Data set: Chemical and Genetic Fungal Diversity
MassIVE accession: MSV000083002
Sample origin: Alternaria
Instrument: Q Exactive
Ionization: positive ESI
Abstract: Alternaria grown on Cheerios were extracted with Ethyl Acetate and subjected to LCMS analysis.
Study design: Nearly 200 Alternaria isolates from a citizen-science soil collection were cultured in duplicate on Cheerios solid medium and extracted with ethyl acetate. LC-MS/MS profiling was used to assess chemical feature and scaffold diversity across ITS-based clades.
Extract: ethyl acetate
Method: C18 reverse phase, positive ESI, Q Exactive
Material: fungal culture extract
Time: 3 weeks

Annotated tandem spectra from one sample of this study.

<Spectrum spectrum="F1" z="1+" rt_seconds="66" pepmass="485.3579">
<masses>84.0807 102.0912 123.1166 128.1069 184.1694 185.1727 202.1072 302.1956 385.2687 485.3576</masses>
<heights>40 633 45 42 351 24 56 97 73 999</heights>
<assignment>"C5H10N+" "C5H12NO+" "C9H15+" "C7H14NO+" "C11H22NO+" "" "C9H16NO4+" "C15H28NO5+" "C20H37N2O5+" "C26H49N2O6+ precursor"</assignment>
</Spectrum>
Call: C26H49N2O6+; most likely C26H48N2O6 as [M+H]+. No structure assigned. Estimated probability 0.98.
Chance of each structure for C26H48N2O6 [M+H]+: CC1(C)CC(OC(=O)CCC(=O)OC2CC(C)(C)N(CCO)C(C)(C)C2)CC(C)(C)N1CCO, p=49%; CCON1C(C)(C)CC(OC(=O)CCC(=O)OC2CC(C)(C)N(OCC)C(C)(C)C2)CC1(C)C, p=5%; other, p=46%

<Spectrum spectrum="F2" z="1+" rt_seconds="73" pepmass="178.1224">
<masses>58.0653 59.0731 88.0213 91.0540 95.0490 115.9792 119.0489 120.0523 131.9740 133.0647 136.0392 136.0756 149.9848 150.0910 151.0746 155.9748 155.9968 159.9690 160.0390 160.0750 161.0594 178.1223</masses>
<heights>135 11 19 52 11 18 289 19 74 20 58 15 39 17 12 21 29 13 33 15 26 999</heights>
<assignment>"C3H8N+" "" "" "C7H7+ loss of C4H9NO" "" "" "C8H7O+ loss of C3H9N" "" "" "C9H9O+ loss of C2H7N" "" "C8H10NO+ loss of C3H6" "" "C9H12NO+ loss of C2H4" "" "" "" "" "" "" "" "C11H16NO+ precursor"</assignment>
</Spectrum>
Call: C11H16NO+; most likely C11H15NO as [M+H]+. No structure assigned. Estimated probability 0.93.

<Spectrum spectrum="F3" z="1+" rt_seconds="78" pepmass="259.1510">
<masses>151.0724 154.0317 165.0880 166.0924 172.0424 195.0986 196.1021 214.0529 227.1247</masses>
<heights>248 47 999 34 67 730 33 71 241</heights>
<assignment>"" "" "C6H9N6+ loss of C3H10O3" "" "" "C7H11N6O+ loss of C2H8O2" "" "" "C8H15N6O2+ loss of CH4O"</assignment>
</Spectrum>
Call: C9H19N6O3+; most likely C9H18N6O3 as [M+H]+. No structure assigned. Estimated probability 0.97.
Chance of each structure for C9H18N6O3 [M+H]+: COCNc1nc(NCOC)nc(NCOC)n1, p=45%; COCNc1nc(N)nc(N(COC)COC)n1, p=24%; other, p=31%

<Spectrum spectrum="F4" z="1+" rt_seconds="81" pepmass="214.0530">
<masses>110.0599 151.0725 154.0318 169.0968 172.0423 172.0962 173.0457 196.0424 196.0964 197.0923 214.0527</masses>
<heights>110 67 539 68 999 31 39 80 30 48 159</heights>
<assignment>"C6H8NO+" "" "C7H8NOS+ loss of C2H4O2" "" "C7H10NO2S+ loss of C2H2O" "" "" "C9H10NO2S+ loss of H2O" "" "" "C9H12NO3S+ precursor"</assignment>
</Spectrum>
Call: C9H12NO3S+; most likely C9H11NO3S as [M+H]+. No structure assigned. Estimated probability 0.76.

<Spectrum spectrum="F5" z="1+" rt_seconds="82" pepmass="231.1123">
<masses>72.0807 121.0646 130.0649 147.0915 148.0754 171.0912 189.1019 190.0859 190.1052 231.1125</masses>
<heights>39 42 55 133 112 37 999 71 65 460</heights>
<assignment>"" "C8H9O+" "C9H8N+" "C9H11N2+ loss of C4H4O2" "C9H10NO+ loss of C4H5NO" "" "C11H13N2O+ loss of C2H2O" "C11H12NO2+ loss of C2H3N" "" "C13H15N2O2+ precursor"</assignment>
</Spectrum>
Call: The ion is C13H15N2O2+. Estimated probability 0.99.

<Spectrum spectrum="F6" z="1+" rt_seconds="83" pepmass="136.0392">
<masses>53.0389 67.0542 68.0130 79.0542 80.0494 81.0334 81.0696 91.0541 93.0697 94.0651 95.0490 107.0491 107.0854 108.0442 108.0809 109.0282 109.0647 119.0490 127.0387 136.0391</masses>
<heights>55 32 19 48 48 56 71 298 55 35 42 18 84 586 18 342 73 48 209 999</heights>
<assignment>"C4H5+ loss of C3HNO2" "" "" "" "C5H6N+ loss of C2O2" "C5H5O+ loss of C2HNO" "" "" "" "" "" "" "" "C6H6NO+ loss of CO" "" "C6H5O2+ loss of HCN" "" "" "" "C7H6NO2+ precursor"</assignment>
</Spectrum>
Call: The ion is C7H6NO2+. Possibly formed in the source. Estimated probability 0.98.

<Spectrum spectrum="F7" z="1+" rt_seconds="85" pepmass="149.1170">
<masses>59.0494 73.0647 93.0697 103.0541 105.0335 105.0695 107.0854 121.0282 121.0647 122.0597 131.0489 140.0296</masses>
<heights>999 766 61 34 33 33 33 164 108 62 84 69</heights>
<assignment>"C3H7O+ loss of C4H10O2" "C4H9O+ loss of C3H8O2" "" "" "" "" "" "" "" "" "" ""</assignment>
</Spectrum>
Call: C7H17O3+; most likely C7H16O3 as [M+H]+. No structure assigned. Estimated probability 0.90.

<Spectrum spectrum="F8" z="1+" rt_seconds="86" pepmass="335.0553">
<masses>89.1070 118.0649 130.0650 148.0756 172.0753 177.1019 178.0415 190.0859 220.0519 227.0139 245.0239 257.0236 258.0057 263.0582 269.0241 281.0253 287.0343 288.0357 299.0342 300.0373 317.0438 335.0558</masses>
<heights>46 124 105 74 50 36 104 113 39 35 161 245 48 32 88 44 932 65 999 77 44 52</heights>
<assignment>"C4H13N2+" "C8H8N+" "C9H8N+" "C9H10NO+" "C11H10NO+" "" "C10H9ClN+" "C11H12NO2+" "" "" "C10H11Cl2N2O+ loss of C3H6O3" "C11H11Cl2N2O+ loss of C2H6O3" "" "" "C12H11Cl2N2O+ loss of CH6O3" "" "C12H13Cl2N2O2+ loss of CH4O2" "" "C13H13Cl2N2O2+ loss of 2 H2O" "" "" "C13H17Cl2N2O4+ precursor"</assignment>
</Spectrum>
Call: C13H17Cl2N2O4+; most likely C13H16Cl2N2O4 as [M+H]+. No structure assigned. Estimated probability 0.97.
Chance of each structure for C13H16Cl2N2O4 [M+H]+: CC(=O)Nc1ccc(C(O)C(CO)NC(=O)C(Cl)Cl)cc1, p=44%; other, p=56%

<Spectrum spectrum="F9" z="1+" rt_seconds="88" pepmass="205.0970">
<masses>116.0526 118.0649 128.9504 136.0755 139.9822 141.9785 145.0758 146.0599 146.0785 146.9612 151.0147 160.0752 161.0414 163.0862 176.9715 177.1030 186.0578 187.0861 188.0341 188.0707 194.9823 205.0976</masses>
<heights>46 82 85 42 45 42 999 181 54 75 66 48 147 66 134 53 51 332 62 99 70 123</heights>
<assignment>"" "C8H8N+ loss of C3H5NO2" "" "C8H10NO+ loss of C3H3NO" "" "" "C9H9N2+ loss of C2H4O2" "C9H8NO+ loss of C2H5NO" "" "" "" "C10H10NO+ loss of CH3NO" "" "C9H11N2O+ loss of C2H2O" "" "" "" "C11H11N2O+ loss of H2O" "" "C11H10NO2+ loss of NH3" "" "C11H13N2O2+ precursor"</assignment>
</Spectrum>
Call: C11H13N2O2+; most likely C11H12N2O2 as [M+H]+. No structure assigned. Estimated probability 0.96.

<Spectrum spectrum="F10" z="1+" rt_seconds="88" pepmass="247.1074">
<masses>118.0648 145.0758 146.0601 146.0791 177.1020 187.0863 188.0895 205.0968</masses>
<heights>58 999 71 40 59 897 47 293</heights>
<assignment>"C8H8N+" "C9H9N2+" "C9H8NO+" "" "C10H13N2O+ loss of C3H2O2" "C11H11N2O+ loss of C2H4O2" "" "C11H13N2O2+ loss of C2H2O"</assignment>
</Spectrum>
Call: C13H15N2O3+; most likely C13H14N2O3 as [M+H]+. No structure assigned. Estimated probability 0.91.

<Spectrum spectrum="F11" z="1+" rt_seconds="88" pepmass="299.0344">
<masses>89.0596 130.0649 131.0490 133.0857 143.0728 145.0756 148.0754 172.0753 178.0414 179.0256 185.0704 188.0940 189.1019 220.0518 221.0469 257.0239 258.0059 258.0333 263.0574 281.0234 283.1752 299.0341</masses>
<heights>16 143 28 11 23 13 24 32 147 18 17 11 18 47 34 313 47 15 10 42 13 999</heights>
<assignment>"" "C9H8N+" "C9H7O+" "" "" "C9H9N2+" "C9H10NO+" "C11H10NO+" "C10H9ClN+" "C10H8ClO+" "C11H9N2O+" "" "C11H13N2O+" "C12H11ClNO+ loss of CH2ClNO" "C11H10ClN2O+ loss of C2H3ClO" "C11H11Cl2N2O+ loss of C2H2O" "" "" "" "C13H11Cl2N2O+ loss of H2O" "" "C13H13Cl2N2O2+ precursor"</assignment>
</Spectrum>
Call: The ion is C13H13Cl2N2O2+. Estimated probability 0.93.

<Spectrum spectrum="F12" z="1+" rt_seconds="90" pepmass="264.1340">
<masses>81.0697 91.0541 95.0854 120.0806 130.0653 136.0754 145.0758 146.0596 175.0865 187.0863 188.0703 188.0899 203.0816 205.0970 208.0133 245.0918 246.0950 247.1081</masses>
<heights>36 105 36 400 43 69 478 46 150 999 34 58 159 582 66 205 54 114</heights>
<assignment>"" "C7H7+" "" "C8H10N+" "C9H8N+" "C8H10NO+" "C9H9N2+" "C9H8NO+" "C10H11N2O+ loss of C3H7NO2" "C11H11N2O+ loss of C2H7NO2" "" "" "C11H11N2O2+ loss of C2H7NO" "C11H13N2O2+ loss of C2H5NO" "" "" "" "C13H15N2O3+ loss of NH3"</assignment>
</Spectrum>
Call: C13H18N3O3+; most likely C13H14N2O3 as [M+NH4]+. No structure assigned. Estimated probability 0.95.

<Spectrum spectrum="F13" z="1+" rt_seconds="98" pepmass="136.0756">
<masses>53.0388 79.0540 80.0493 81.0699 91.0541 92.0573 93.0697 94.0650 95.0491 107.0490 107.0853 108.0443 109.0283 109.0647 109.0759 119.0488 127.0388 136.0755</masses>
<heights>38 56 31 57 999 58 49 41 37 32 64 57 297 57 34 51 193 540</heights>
<assignment>"" "C6H7+ loss of C2H3NO" "" "C6H9+ loss of C2HNO" "C7H7+ loss of CH3NO" "" "C7H9+ loss of HNCO" "C6H8N+ loss of C2H2O" "" "" "" "C6H6NO+ loss of C2H4" "" "C7H9O+ loss of HCN" "" "C8H7O+ loss of NH3" "" "C8H10NO+ precursor"</assignment>
</Spectrum>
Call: The ion is C8H10NO+. Estimated probability 1.00.

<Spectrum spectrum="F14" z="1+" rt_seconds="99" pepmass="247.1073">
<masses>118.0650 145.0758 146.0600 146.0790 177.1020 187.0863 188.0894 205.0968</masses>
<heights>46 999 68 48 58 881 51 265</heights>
<assignment>"C8H8N+" "C9H9N2+" "C9H8NO+" "" "C10H13N2O+ loss of C3H2O2" "C11H11N2O+ loss of C2H4O2" "" "C11H13N2O2+ loss of C2H2O"</assignment>
</Spectrum>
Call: C13H15N2O3+; most likely C13H14N2O3 as [M+H]+. No structure assigned. Estimated probability 0.91.

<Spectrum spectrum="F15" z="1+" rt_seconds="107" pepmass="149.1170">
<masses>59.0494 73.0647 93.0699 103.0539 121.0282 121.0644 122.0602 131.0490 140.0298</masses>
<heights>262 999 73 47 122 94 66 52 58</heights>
<assignment>"C3H7O+ loss of C4H10O2" "C4H9O+ loss of C3H8O2" "" "" "" "" "" "" ""</assignment>
</Spectrum>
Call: C7H17O3+; most likely C7H16O3 as [M+H]+. No structure assigned. Estimated probability 0.90.

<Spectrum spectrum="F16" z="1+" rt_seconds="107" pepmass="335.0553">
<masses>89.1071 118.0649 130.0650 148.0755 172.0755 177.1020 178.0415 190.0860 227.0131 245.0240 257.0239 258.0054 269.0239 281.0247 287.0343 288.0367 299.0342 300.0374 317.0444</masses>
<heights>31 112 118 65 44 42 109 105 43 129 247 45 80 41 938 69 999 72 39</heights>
<assignment>"" "C8H8N+" "C9H8N+" "C9H10NO+" "C11H10NO+" "C10H13N2O+" "C10H9ClN+" "C11H12NO2+" "C10H9Cl2N2+" "C10H11Cl2N2O+ loss of C3H6O3" "C11H11Cl2N2O+ loss of C2H6O3" "" "C12H11Cl2N2O+ loss of CH6O3" "C13H11Cl2N2O+ loss of 3 H2O" "C12H13Cl2N2O2+ loss of CH4O2" "" "C13H13Cl2N2O2+ loss of 2 H2O" "" ""</assignment>
</Spectrum>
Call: C13H17Cl2N2O4+; most likely C13H16Cl2N2O4 as [M+H]+. No structure assigned. Estimated probability 0.97.
Chance of each structure for C13H16Cl2N2O4 [M+H]+: CC(=O)Nc1ccc(C(O)C(CO)NC(=O)C(Cl)Cl)cc1, p=44%; other, p=56%

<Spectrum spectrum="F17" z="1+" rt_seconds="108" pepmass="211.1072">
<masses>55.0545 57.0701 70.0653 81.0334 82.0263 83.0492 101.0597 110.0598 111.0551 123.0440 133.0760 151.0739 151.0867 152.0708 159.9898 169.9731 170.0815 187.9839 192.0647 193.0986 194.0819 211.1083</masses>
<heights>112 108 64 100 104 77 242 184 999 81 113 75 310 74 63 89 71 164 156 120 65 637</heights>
<assignment>"C4H7+" "C4H9+" "C4H8N+" "C5H5O+" "" "C5H7O+" "C5H9O2+" "C6H8NO+" "C5H7N2O+" "C7H7O2+ loss of C3H8N2O" "C8H9N2+ loss of C2H6O3" "" "C8H11N2O+ loss of C2H4O2" "C8H10NO2+ loss of C2H5NO" "" "" "C8H12NO3+ loss of C2H3N" "" "" "" "C10H12NO3+ loss of NH3" "C10H15N2O3+ precursor"</assignment>
</Spectrum>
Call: The ion is C10H15N2O3+. Estimated probability 0.99.

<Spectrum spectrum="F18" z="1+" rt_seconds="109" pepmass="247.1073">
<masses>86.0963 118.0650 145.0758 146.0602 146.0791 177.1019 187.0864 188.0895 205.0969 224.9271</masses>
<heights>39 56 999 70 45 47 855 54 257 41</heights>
<assignment>"" "C8H8N+" "C9H9N2+" "C9H8NO+" "" "C10H13N2O+ loss of C3H2O2" "C11H11N2O+ loss of C2H4O2" "" "C11H13N2O2+ loss of C2H2O" ""</assignment>
</Spectrum>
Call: C13H15N2O3+; most likely C13H14N2O3 as [M+H]+. No structure assigned. Estimated probability 0.91.

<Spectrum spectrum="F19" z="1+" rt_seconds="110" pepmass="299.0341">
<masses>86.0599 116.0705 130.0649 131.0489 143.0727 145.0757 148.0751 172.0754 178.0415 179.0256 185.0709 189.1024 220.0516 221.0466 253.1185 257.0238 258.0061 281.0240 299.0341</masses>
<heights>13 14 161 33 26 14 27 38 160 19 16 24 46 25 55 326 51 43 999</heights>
<assignment>"" "C5H10NO2+" "C9H8N+" "C9H7O+" "" "C9H9N2+" "C9H10NO+" "C11H10NO+" "C10H9ClN+" "C10H8ClO+" "C11H9N2O+" "C11H13N2O+" "C12H11ClNO+ loss of CH2ClNO" "C11H10ClN2O+ loss of C2H3ClO" "" "C11H11Cl2N2O+ loss of C2H2O" "" "C13H11Cl2N2O+ loss of H2O" "C13H13Cl2N2O2+ precursor"</assignment>
</Spectrum>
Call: The ion is C13H13Cl2N2O2+. Estimated probability 0.93.

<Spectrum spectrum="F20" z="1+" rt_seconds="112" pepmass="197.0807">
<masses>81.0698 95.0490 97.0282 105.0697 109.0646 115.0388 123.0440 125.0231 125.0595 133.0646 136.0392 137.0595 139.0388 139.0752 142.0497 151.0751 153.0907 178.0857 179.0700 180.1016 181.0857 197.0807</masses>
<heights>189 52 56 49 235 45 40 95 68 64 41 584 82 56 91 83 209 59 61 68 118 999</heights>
<assignment>"C6H9+" "C6H7O+" "C5H5O2+" "C8H9+ loss of C2H4O4" "C7H9O+ loss of C3H4O3" "C5H7O3+ loss of C5H6O" "C7H7O2+ loss of C3H6O2" "C6H5O3+ loss of C4H8O" "C7H9O2+ loss of C3H4O2" "C9H9O+ loss of CH2O2 + H2O" "" "C8H9O2+ loss of C2H4O2" "C7H7O3+ loss of C3H6O" "C8H11O2+ loss of C2H2O2" "" "C9H11O2+ loss of CH2O2" "C9H13O2+ loss of CO2" "" "C10H11O3+ loss of H2O" "" "" "C10H13O4+ precursor"</assignment>
</Spectrum>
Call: The ion is C10H13O4+. Estimated probability 1.00.

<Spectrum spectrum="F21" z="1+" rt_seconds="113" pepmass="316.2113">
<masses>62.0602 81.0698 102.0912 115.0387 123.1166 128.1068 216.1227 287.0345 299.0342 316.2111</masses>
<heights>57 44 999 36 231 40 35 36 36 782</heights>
<assignment>"C2H8NO+" "C6H9+" "C5H12NO+" "" "C9H15+" "" "" "" "" "C16H30NO5+ precursor"</assignment>
</Spectrum>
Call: C16H30NO5+; most likely C16H29NO5 as [M+H]+. No structure assigned. Estimated probability 0.91.
Chance of each structure for C16H29NO5 [M+H]+: COC(=O)CCC(=O)OCCN1C(C)(C)CC(O)CC1(C)C, p=11%; CC1(C)CC(OC(=O)CCCC(=O)O)CC(C)(C)N1CCO (in silico), p=3%; COC(=O)CCC(=O)OC1CC(C)(C)N(CCO)C(C)(C)C1 (in silico), p=3%; other, p=83%

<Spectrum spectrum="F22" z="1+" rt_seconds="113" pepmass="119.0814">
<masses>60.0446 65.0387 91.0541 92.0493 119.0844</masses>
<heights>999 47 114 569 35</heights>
<assignment>"C2H6NO+ loss of C2H5NO" "" "" "" ""</assignment>
</Spectrum>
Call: The ion is C4H11N2O2+. Estimated probability 1.00.

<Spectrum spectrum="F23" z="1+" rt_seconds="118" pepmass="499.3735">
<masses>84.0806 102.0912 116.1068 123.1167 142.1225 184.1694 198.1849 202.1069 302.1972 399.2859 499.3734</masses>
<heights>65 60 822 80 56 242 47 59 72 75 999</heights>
<assignment>"C5H10N+" "C5H12NO+" "C6H14NO+" "C9H15+" "C8H16NO+" "C11H22NO+" "C12H24NO+" "C9H16NO4+" "" "C21H39N2O5+" "C27H51N2O6+ precursor"</assignment>
</Spectrum>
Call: C27H51N2O6+; most likely C27H50N2O6 as [M+H]+. No structure assigned. Estimated probability 0.94.

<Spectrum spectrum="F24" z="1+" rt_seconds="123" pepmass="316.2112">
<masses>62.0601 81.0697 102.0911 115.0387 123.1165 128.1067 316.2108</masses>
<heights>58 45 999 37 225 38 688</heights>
<assignment>"C2H8NO+" "C6H9+" "C5H12NO+" "" "C9H15+" "" "C16H30NO5+ precursor"</assignment>
</Spectrum>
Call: C16H30NO5+; most likely C16H29NO5 as [M+H]+. No structure assigned. Likely class: Fatty Acyls. Estimated probability 0.92.
Chance of each structure for C16H29NO5 [M+H]+: COC(=O)CCC(=O)OCCN1C(C)(C)CC(O)CC1(C)C, p=11%; CC1(C)CC(OC(=O)CCCC(=O)O)CC(C)(C)N1CCO (in silico), p=3%; COC(=O)CCC(=O)OC1CC(C)(C)N(CCO)C(C)(C)C1 (in silico), p=3%; other, p=83%

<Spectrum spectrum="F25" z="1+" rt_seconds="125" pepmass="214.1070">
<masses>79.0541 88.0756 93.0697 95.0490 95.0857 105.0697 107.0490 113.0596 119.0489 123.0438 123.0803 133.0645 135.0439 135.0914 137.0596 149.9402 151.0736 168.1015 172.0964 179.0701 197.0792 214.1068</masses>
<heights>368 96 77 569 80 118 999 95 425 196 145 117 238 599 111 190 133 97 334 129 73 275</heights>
<assignment>"C6H7+" "" "C7H9+" "C6H7O+" "C7H11+" "C8H9+" "C7H7O+" "C6H9O2+" "C8H7O+ loss of C2H9NO3" "C7H7O2+ loss of C3H9NO2" "C8H11O+ loss of C2H5NO3" "C9H9O+ loss of CH7NO3" "C8H7O2+ loss of C2H9NO2" "" "C8H9O2+ loss of C2H7NO2" "" "" "C9H14NO2+ loss of CH2O2" "C8H14NO3+ loss of C2H2O" "C10H11O3+ loss of H2O + NH3" "" "C10H16NO4+ precursor"</assignment>
</Spectrum>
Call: The ion is C10H16NO4+. Estimated probability 1.00.
